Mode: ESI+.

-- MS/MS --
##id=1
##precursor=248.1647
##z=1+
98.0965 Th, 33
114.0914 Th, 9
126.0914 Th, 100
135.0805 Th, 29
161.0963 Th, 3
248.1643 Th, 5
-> Composition C15H22NO2+; not identified further. RT = 8.7 min.
Peak formulas, by exact mass: 98.0965 C6H12N+ (C9H10O2 lost); 114.0914 C6H12NO+ (C9H10O lost); 126.0914 C7H12NO+ (C8H10O lost); 135.0805 C9H11O+ (C6H11NO lost); 248.1643 C15H22NO2+ (precursor)

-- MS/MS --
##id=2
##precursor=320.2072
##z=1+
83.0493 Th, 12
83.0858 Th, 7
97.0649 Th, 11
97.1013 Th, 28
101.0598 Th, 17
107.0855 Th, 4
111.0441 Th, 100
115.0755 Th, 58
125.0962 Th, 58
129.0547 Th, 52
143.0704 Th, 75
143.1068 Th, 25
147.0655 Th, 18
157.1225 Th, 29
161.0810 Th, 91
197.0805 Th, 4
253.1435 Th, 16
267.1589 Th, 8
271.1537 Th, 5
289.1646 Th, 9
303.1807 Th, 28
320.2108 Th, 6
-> Composition C15H30NO6+; not identified further. RT = 8.7 min.
Peak formulas, by exact mass: 83.0493 C5H7O+; 83.0858 C6H11+; 97.0649 C6H9O+; 97.1013 C7H13+; 101.0598 C5H9O2+; 111.0441 C6H7O2+; 115.0755 C6H11O2+; 125.0962 C8H13O+ (C7H17NO5 lost); 129.0547 C6H9O3+ (C9H21NO3 lost); 143.0704 C7H11O3+ (C8H19NO3 lost); 143.1068 C8H15O2+ (C7H15NO4 lost); 147.0655 C6H11O4+ (C9H19NO2 lost); 157.1225 C9H17O2+ (C6H13NO4 lost); 161.0810 C7H13O4+ (C8H17NO2 lost); 253.1435 C14H21O4+ (CH9NO2 lost); 267.1589 C15H23O4+ (2 H2O + NH3 lost); 271.1537 C14H23O5+ (CH7NO lost); 289.1646 C14H25O6+ (CH5N lost); 303.1807 C15H27O6+ (NH3 lost); 320.2108 C15H30NO6+ (precursor)

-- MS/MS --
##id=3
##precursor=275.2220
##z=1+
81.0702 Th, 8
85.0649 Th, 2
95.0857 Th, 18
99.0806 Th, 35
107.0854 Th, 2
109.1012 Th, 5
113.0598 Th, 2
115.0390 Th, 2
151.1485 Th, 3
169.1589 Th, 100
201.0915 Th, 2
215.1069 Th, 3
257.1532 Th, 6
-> C15H31O4+; most likely C15H30O4 as [M+H]+. No structure assigned. RT = 8.8 min.
Peak formulas, by exact mass: 81.0702 C6H9+ (C9H22O4 lost); 95.0857 C7H11+ (C8H20O4 lost); 99.0806 C6H11O+ (C9H20O3 lost); 109.1012 C8H13+ (C7H18O4 lost); 169.1589 C11H21O+ (C4H10O3 lost)

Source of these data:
Source given for the study: environmental samples
MS platform: Q Exactive
Study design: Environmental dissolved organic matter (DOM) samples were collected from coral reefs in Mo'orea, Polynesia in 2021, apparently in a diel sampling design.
Material: reef water dissolved organic matter
Setting: coral reef
Study: Moorea2021 Diel PearlJam Recharge
Tags: Coral reefs, DOM
Accession: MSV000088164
